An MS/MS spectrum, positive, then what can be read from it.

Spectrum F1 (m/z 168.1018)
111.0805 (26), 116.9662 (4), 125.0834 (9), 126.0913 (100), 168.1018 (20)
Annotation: Ion formula C9H14NO2+; adduct and structure open. Elutes at 2.5 min.
Peak formulas, by exact mass: 111.0805 C7H11O+; 126.0913 C7H12NO+; 168.1018 C9H14NO2+ (precursor)

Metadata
MS platform: Q Exactive
This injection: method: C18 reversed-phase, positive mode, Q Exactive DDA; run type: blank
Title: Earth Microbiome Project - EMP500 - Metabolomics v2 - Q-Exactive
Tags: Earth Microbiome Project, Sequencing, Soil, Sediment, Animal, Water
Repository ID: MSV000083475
